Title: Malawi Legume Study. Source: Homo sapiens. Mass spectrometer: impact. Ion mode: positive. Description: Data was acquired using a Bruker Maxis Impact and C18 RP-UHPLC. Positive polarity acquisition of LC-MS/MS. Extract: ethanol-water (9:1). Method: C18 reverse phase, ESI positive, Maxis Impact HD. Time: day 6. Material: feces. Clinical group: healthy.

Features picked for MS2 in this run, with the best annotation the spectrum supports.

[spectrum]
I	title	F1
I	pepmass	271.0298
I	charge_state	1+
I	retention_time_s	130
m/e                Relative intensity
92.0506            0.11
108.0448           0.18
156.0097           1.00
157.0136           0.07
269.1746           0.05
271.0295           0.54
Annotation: Neutral formula C9H10N4O2S2 ([M+H]+); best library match sulfamethizole, SMILES Cc1nnc(NS(=O)(=O)c2ccc(N)cc2)s1. Regioisomers cannot be ruled out by MS2. Compound class: Benzenoids / Benzene and substituted derivatives.
Assigned peaks: m/z 92.0506 C6H6N+ (*c1ccc(N)cc1); m/z 108.0448 C6H6NO+; m/z 271.0295 precursor

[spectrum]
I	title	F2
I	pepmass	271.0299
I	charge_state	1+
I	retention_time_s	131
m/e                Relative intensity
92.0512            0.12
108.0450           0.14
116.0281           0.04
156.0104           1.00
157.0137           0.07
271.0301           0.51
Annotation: sulfamethizole, C9H10N4O2S2, [M+H]+, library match (level 2). SMILES Cc1nnc(NS(=O)(=O)c2ccc(N)cc2)s1. Class: Benzene and substituted derivatives.
Assigned peaks: m/z 108.0450 C6H6NO+; m/z 116.0281 C3H6N3S+; m/z 271.0301 precursor

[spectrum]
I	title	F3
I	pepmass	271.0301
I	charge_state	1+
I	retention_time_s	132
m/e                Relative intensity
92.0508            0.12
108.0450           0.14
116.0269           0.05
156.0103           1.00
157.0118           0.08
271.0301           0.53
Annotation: C9H10N4O2S2, seen as [M+H]+. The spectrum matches sulfamethizole, Cc1nnc(NS(=O)(=O)c2ccc(N)cc2)s1 (MSI level 2). Isomers are not excluded. Compound class: Benzenoids / Benzene and substituted derivatives.
Assigned peaks: m/z 108.0450 C6H6NO+; m/z 116.0269 C3H6N3S+; m/z 271.0301 precursor

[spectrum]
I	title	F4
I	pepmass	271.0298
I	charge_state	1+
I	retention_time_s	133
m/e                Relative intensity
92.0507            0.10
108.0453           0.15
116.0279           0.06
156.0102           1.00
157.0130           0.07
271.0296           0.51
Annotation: [M+H]+, C9H10N4O2S2, c1cc(S(=O)(=O)Nc2nnc(C)s2)ccc1N, sulfamethizole [level 2]. Compound class: Benzenoids / Benzene and substituted derivatives.
Assigned peaks: m/z 92.0507 C6H6N+ (*c1ccc(N)cc1); m/z 108.0453 C6H6NO+; m/z 116.0279 C3H6N3S+; m/z 271.0296 precursor

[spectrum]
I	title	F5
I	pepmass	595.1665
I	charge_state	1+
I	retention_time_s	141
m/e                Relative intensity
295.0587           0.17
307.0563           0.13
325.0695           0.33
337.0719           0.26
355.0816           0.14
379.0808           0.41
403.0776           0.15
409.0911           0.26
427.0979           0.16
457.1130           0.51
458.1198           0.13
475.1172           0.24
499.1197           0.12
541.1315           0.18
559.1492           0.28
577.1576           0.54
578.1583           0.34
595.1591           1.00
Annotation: [M+H]+ of C27H30O15. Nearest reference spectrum Vicenin 2, O=c1cc(-c2ccc(O)cc2)oc2c(C3OC(CO)C(O)C(O)C3O)c(O)c(C3OC(CO)C(O)C(O)C3O)c(O)c12; the fit is partial, so an isomer is as likely. Belongs to Phenylpropanoids and polyketides / Flavonoids.
Assigned peaks: m/z 295.0587 C17H11O5+; m/z 325.0695 C18H13O6+; m/z 337.0719 C19H13O6+; m/z 355.0816 C19H15O7+; m/z 457.1130 C23H21O10+; m/z 541.1315 C27H25O12+ (3 H2O lost); m/z 559.1492 C27H27O13+ (2 H2O lost); m/z 577.1576 C27H29O14+ (H2O lost); m/z 595.1591 precursor

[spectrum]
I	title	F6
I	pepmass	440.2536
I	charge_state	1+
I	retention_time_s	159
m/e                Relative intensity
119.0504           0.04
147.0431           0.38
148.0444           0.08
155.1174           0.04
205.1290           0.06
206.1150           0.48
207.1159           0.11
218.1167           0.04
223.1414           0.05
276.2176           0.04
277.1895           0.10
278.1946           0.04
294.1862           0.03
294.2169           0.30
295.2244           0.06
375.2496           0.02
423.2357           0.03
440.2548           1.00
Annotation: Likely formula C25H33N3O4 ([M+H]+, ion C25H34N3O4+). Likely class: Cinnamic acids and derivatives.
Assigned peaks: m/z 119.0504 C8H7O+; m/z 155.1174 C8H15N2O+; m/z 206.1150 C7H16N3O4+; m/z 218.1167 C13H16NO2+; m/z 277.1895 C16H25N2O2+; m/z 294.1862 C20H24NO+; m/z 294.2169 C16H28N3O2+; m/z 440.2548 precursor
Chance of each structure for C25H33N3O4 [M+H]+: NCCCCN(CCCNC(=O)CCc1ccc(O)cc1)C(=O)C=Cc1ccc(O)cc1 (in silico) (0.13); O=C(C=Cc1ccc(O)cc1)NCCCCNCCCNC(=O)CCc1ccc(O)cc1 (in silico) (0.09); none of these (0.78)

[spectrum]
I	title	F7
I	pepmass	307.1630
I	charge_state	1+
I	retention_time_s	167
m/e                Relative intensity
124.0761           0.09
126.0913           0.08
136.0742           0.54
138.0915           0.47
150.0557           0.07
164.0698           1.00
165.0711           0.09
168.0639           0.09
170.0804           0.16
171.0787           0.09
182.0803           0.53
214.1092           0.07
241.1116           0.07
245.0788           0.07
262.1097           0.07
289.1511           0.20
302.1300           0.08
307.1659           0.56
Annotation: Composition C16H23N2O4+; not identified further.
Assigned peaks: m/z 124.0761 C7H10NO+; m/z 126.0913 C7H12NO+; m/z 138.0915 C8H12NO+; m/z 150.0557 C8H8NO2+; m/z 164.0698 C9H10NO2+; m/z 170.0804 C8H12NO3+; m/z 182.0803 C9H12NO3+; m/z 214.1092 C10H16NO4+ (C6H7N lost); m/z 307.1659 precursor

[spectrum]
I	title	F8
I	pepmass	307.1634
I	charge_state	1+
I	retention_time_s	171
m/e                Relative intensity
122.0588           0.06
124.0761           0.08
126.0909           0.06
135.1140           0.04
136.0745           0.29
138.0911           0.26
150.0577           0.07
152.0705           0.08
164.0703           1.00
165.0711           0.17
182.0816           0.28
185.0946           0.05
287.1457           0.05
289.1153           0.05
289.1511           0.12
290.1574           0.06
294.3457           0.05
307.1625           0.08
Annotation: Composition C16H23N2O4+; not identified further.
Assigned peaks: m/z 124.0761 C7H10NO+; m/z 126.0909 C7H12NO+; m/z 135.1140 C5H15N2O2+; m/z 136.0745 C8H10NO+; m/z 138.0911 C8H12NO+; m/z 152.0705 C8H10NO2+; m/z 164.0703 C9H10NO2+; m/z 182.0816 C9H12NO3+; m/z 307.1625 precursor

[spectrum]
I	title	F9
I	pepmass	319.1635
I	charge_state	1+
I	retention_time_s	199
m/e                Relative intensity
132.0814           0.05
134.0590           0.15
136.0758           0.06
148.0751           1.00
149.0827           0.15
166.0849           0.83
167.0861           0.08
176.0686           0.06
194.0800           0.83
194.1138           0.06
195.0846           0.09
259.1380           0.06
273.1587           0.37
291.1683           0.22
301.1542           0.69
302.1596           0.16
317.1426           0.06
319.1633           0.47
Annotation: Likely formula C17H22N2O4 ([M+H]+, ion C17H23N2O4+).
Assigned peaks: m/z 132.0814 C9H10N+; m/z 134.0590 C8H8NO+; m/z 136.0758 C8H10NO+; m/z 148.0751 C9H10NO+; m/z 194.0800 C10H12NO3+; m/z 273.1587 C16H21N2O2+ (CH2O2 lost); m/z 291.1683 C16H23N2O3+ (CO lost); m/z 301.1542 C17H21N2O3+ (H2O lost); m/z 319.1633 precursor

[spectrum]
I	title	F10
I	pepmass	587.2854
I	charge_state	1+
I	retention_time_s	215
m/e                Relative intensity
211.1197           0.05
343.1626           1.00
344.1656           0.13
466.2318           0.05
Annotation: Likely formula C33H38N4O6 ([M+H]+, ion C33H39N4O6+). Likely class: Tetrapyrroles and derivatives.
Assigned peaks: m/z 211.1197 C9H15N4O2+; m/z 466.2318 C26H32N3O5+
Chance of each structure for C33H38N4O6 [M+H]+: C=CC1=C(C)C(Cc2[nH]c(C=C3N=C(CC4NC(=O)C(C)=C4C=C)C(C)=C3CCC(=O)O)c(CCC(=O)O)c2C)NC1=O (in silico) (0.13); none of these (0.87)

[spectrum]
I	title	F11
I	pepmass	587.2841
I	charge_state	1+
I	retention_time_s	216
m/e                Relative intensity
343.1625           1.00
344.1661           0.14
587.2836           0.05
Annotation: Likely formula C33H38N4O6 ([M+H]+, ion C33H39N4O6+). Likely class: Tetrapyrroles and derivatives.
Assigned peaks: m/z 343.1625 C14H23N4O6+; m/z 587.2836 precursor
Chance of each structure for C33H38N4O6 [M+H]+: C=CC1=C(C)C(Cc2[nH]c(C=C3N=C(CC4NC(=O)C(C)=C4C=C)C(C)=C3CCC(=O)O)c(CCC(=O)O)c2C)NC1=O (in silico) (0.13); none of these (0.87)

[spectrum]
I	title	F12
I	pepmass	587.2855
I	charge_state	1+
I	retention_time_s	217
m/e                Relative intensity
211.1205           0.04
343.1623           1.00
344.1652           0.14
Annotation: Likely formula C33H38N4O6 ([M+H]+, ion C33H39N4O6+). Likely class: Tetrapyrroles and derivatives.
Assigned peaks: m/z 343.1623 C14H23N4O6+
Chance of each structure for C33H38N4O6 [M+H]+: C=CC1=C(C)C(Cc2[nH]c(C=C3N=C(CC4NC(=O)C(C)=C4C=C)C(C)=C3CCC(=O)O)c(CCC(=O)O)c2C)NC1=O (in silico) (0.13); none of these (0.87)

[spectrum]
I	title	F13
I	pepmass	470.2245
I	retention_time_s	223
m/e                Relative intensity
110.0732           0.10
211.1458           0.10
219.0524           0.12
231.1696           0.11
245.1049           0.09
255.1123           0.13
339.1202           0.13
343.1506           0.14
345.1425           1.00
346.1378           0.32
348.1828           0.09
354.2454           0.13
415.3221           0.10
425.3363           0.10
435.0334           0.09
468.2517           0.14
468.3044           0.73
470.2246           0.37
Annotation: Unknown.

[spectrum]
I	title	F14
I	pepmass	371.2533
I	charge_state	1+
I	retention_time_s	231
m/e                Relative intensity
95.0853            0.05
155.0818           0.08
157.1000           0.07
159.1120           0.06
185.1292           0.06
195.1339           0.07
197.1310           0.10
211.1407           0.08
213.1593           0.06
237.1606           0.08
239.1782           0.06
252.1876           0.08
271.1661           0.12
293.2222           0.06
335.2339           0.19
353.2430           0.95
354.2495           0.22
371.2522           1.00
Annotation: Tentative composition C19H35N2O5+.
Assigned peaks: m/z 95.0853 C7H11+; m/z 155.0818 C7H11N2O2+; m/z 157.1000 C12H13+; m/z 159.1120 C7H15N2O2+; m/z 185.1292 C9H17N2O2+; m/z 195.1339 C7H19N2O4+; m/z 197.1310 C15H17+; m/z 213.1593 C11H21N2O2+; m/z 237.1606 C13H21N2O2+; m/z 239.1782 C18H23+; m/z 271.1661 C13H23N2O4+; m/z 293.2222 C17H29N2O2+ (C2H6O3 lost); m/z 335.2339 C19H31N2O3+ (2 H2O lost); m/z 353.2430 C19H33N2O4+ (H2O lost); m/z 371.2522 precursor

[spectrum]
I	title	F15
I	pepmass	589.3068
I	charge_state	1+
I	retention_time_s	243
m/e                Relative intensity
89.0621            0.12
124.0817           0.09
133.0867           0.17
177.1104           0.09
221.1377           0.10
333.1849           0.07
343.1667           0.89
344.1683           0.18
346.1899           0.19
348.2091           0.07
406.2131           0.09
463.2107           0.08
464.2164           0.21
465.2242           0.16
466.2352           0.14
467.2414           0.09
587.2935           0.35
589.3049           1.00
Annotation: Likely formula C33H40N4O6 ([M+H]+, ion C33H41N4O6+). Likely class: Tetrapyrroles and derivatives.
Assigned peaks: m/z 333.1849 C23H25O2+; m/z 346.1899 C22H24N3O+; m/z 348.2091 C22H26N3O+; m/z 406.2131 C24H28N3O3+; m/z 463.2107 C28H31O6+; m/z 464.2164 C26H30N3O5+; m/z 465.2242 C28H33O6+; m/z 589.3049 precursor
Chance of each structure for C33H40N4O6 [M+H]+: CC=C1C(=Cc2[nH]c(C=C3N=C(CC4NC(=O)C(CC)=C4C)C(C)=C3CCC(=O)O)c(CCC(=O)O)c2C)NC(=O)C1C (in silico) (0.12); none of these (0.88)

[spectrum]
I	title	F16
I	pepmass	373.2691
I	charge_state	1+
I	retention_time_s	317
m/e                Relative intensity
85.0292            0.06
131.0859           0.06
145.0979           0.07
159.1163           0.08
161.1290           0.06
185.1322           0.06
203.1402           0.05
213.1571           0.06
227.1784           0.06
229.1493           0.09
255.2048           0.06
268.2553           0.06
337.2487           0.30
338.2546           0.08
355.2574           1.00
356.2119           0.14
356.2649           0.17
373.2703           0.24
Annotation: Formula C19H36N2O5 ([M+H]+), rings plus double bonds: 3. No structure assigned.
Assigned peaks: m/z 85.0292 C4H5O2+; m/z 131.0859 C10H11+; m/z 145.0979 C6H13N2O2+; m/z 159.1163 C12H15+; m/z 161.1290 C7H17N2O2+; m/z 185.1322 C14H17+; m/z 203.1402 C9H19N2O3+; m/z 227.1784 C17H23+; m/z 337.2487 C19H33N2O3+ (2 H2O lost); m/z 355.2574 C19H35N2O4+ (H2O lost); m/z 373.2703 precursor

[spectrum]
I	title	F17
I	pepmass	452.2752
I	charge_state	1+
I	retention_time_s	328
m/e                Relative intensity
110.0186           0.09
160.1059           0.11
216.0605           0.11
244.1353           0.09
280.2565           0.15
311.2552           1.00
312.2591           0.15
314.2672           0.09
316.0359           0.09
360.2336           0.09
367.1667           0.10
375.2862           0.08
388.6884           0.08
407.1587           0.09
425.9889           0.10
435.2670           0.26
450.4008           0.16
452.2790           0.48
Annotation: Level 3: LPE 16:1 | C21H42NO7P | [M+H]+. Double-bond position and branching are not determined.
Assigned peaks: m/z 244.1353 C15H18NO2+; m/z 314.2672 C18H36NO3+; m/z 452.2790 precursor

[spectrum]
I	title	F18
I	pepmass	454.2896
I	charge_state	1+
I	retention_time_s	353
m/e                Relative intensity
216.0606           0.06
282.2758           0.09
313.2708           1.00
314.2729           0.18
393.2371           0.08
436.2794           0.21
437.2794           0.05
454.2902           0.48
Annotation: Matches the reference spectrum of LPE 16:0: C21H44NO7P, ion [M+H]+. (lysophosphatidylethanolamine).
Assigned peaks: m/z 393.2371 C19H38O6P+ (C2H7NO lost); m/z 436.2794 C21H43NO6P+ (H2O lost); m/z 454.2902 precursor

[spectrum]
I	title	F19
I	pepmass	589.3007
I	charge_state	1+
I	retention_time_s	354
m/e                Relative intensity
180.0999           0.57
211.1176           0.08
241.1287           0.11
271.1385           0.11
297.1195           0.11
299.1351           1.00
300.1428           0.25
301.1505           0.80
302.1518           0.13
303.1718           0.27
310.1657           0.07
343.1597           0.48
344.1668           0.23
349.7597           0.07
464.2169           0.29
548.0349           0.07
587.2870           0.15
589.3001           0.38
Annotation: Likely formula C33H40N4O6 ([M+H]+, ion C33H41N4O6+). Likely class: Tetrapyrroles and derivatives.
Assigned peaks: m/z 241.1287 C10H17N4O3+; m/z 271.1385 C11H19N4O4+; m/z 297.1195 C12H17N4O5+; m/z 299.1351 C12H19N4O5+; m/z 301.1505 C12H21N4O5+; m/z 303.1718 C17H23N2O3+; m/z 310.1657 C16H24NO5+; m/z 343.1597 C14H23N4O6+; m/z 344.1668 C23H22NO2+; m/z 464.2169 C26H30N3O5+; m/z 589.3001 precursor
Chance of each structure for C33H40N4O6 [M+H]+: C=CC1=C(C)C(Cc2[nH]c(Cc3[nH]c(CC4NC(=O)C(C)=C4C=C)c(C)c3CCC(=O)O)c(CCC(=O)O)c2C)NC1=O (0.21); none of these (0.79)

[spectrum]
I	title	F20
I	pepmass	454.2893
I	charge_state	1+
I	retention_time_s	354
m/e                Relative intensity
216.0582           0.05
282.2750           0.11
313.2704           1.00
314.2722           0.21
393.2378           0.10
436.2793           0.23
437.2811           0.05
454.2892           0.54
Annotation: [M+H]+ of LPE 16:0, C21H44NO7P; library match, given at the level the spectrum supports. Branching and the place of the chain on the backbone are not determined. Compound class: lysophosphatidylethanolamine.
Assigned peaks: m/z 393.2378 C19H38O6P+ (C2H7NO lost); m/z 436.2793 C21H43NO6P+ (H2O lost); m/z 454.2892 precursor

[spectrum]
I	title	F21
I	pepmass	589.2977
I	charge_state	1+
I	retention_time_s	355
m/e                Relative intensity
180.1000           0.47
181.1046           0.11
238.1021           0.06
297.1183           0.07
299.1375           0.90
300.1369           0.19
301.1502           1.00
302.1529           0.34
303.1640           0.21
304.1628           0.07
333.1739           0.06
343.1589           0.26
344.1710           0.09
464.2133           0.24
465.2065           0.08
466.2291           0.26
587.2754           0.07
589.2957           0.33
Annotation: Likely formula C33H40N4O6 ([M+H]+, ion C33H41N4O6+). Likely class: Tetrapyrroles and derivatives.
Assigned peaks: m/z 238.1021 C7H16N3O6+; m/z 297.1183 C12H17N4O5+; m/z 301.1502 C12H21N4O5+; m/z 333.1739 C20H21N4O+; m/z 343.1589 C14H23N4O6+; m/z 465.2065 C31H29O4+; m/z 589.2957 precursor
Chance of each structure for C33H40N4O6 [M+H]+: C=CC1=C(C)C(Cc2[nH]c(Cc3[nH]c(CC4NC(=O)C(C)=C4C=C)c(C)c3CCC(=O)O)c(CCC(=O)O)c2C)NC1=O (0.30); none of these (0.70)

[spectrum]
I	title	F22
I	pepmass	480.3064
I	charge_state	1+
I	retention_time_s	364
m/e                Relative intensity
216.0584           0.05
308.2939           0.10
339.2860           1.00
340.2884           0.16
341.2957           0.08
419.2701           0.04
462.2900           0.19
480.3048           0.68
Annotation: Lipid: LPE 18:1 (C23H46NO7P, [M+H]+). The chain is known only by its carbons and double bonds.
Assigned peaks: m/z 308.2939 C20H38NO+; m/z 480.3048 precursor

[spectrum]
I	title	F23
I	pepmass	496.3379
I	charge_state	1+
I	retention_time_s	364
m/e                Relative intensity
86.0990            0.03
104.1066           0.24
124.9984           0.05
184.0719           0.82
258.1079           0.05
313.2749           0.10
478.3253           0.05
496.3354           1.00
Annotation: Level 3: LPC 16:0 | C24H50NO7P | [M+H]+. Branching and the place of the chain on the backbone are not determined.
Assigned peaks: m/z 104.1066 C5H14NO+; m/z 184.0719 C5H15NO4P+; m/z 313.2749 C19H37O3+; m/z 496.3354 precursor

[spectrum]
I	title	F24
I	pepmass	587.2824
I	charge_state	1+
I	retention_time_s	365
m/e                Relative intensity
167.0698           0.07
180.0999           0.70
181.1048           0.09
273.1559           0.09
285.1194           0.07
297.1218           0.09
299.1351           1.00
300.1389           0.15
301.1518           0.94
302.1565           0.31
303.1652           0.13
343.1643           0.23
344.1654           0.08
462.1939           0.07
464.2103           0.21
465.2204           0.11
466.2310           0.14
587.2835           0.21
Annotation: Likely formula C33H38N4O6 ([M+H]+, ion C33H39N4O6+). Likely class: Tetrapyrroles and derivatives.
Assigned peaks: m/z 167.0698 C9H11O3+; m/z 273.1559 C11H21N4O4+; m/z 285.1194 C11H17N4O5+; m/z 299.1351 C12H19N4O5+; m/z 301.1518 C12H21N4O5+; m/z 303.1652 C12H23N4O5+; m/z 343.1643 C19H23N2O4+; m/z 465.2204 C30H29N2O3+; m/z 466.2310 C26H32N3O5+; m/z 587.2835 precursor
Chance of each structure for C33H38N4O6 [M+H]+: C=CC1=C(C)C(=Cc2[nH]c(Cc3[nH]c(CC4NC(=O)C(C)=C4C=C)c(C)c3CCC(=O)O)c(CCC(=O)O)c2C)NC1=O (0.30); none of these (0.70)

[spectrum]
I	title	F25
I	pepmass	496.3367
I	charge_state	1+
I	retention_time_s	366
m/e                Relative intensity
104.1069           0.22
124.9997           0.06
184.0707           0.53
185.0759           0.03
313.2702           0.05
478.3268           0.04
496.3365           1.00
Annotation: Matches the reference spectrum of LPC 16:0: C24H50NO7P, ion [M+H]+. Branching and the place of the chain on the backbone are not determined. Compound class: lysophosphatidylcholine.
Assigned peaks: m/z 104.1069 C5H14NO+; m/z 124.9997 C2H6O4P+; m/z 478.3268 C24H49NO6P+ (H2O lost); m/z 496.3365 precursor

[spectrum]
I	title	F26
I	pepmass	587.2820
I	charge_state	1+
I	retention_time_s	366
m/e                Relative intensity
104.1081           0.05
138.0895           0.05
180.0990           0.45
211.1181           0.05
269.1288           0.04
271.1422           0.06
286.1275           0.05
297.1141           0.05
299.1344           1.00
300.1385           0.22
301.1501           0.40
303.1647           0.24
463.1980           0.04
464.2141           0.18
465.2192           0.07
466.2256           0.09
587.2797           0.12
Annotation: Likely formula C33H38N4O6 ([M+H]+, ion C33H39N4O6+). Likely class: Tetrapyrroles and derivatives.
Assigned peaks: m/z 104.1081 C5H14NO+; m/z 180.0990 C5H14N3O4+; m/z 269.1288 C16H17N2O2+; m/z 286.1275 C13H20NO6+; m/z 299.1344 C12H19N4O5+; m/z 301.1501 C12H21N4O5+; m/z 303.1647 C12H23N4O5+; m/z 463.1980 C25H27N4O5+; m/z 587.2797 precursor
Chance of each structure for C33H38N4O6 [M+H]+: C=CC1=C(C)C(=Cc2[nH]c(Cc3[nH]c(CC4NC(=O)C(C)=C4C=C)c(C)c3CCC(=O)O)c(CCC(=O)O)c2C)NC1=O (0.30); none of these (0.70)

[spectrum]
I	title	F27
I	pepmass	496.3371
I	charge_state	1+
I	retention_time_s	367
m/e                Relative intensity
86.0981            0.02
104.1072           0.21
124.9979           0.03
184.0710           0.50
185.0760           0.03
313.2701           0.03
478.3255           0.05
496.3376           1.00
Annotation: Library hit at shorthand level: LPC 16:0 | C24H50NO7P | [M+H]+. The spectrum gives chain length, not branching or attachment site. Compound class: lysophosphatidylcholine.
Assigned peaks: m/z 104.1072 C5H14NO+; m/z 496.3376 precursor

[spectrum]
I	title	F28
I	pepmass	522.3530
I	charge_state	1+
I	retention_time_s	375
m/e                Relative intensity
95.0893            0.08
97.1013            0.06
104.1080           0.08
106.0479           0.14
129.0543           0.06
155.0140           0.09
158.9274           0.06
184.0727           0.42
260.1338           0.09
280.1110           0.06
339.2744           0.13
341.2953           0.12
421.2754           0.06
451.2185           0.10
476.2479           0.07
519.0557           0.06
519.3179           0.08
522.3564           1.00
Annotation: Level 3: LPC 18:1 | C26H52NO7P | [M+H]+. The chain is known only by its carbons and double bonds.
Assigned peaks: m/z 97.1013 C7H13+; m/z 104.1080 C5H14NO+; m/z 129.0543 C6H9O3+; m/z 184.0727 C5H15NO4P+; m/z 522.3564 precursor

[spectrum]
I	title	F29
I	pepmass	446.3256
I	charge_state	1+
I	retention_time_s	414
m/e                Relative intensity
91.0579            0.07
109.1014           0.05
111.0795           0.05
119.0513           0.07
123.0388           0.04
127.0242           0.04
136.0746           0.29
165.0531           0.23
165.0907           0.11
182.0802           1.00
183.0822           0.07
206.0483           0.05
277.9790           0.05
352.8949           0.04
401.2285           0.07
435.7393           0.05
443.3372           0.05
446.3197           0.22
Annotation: Composition C27H44NO4+; not identified further. Likely class: Carboxylic acids and derivatives.
Assigned peaks: m/z 109.1014 C8H13+; m/z 111.0795 C7H11O+; m/z 136.0746 C8H10NO+; m/z 165.0907 C10H13O2+; m/z 182.0802 C9H12NO3+
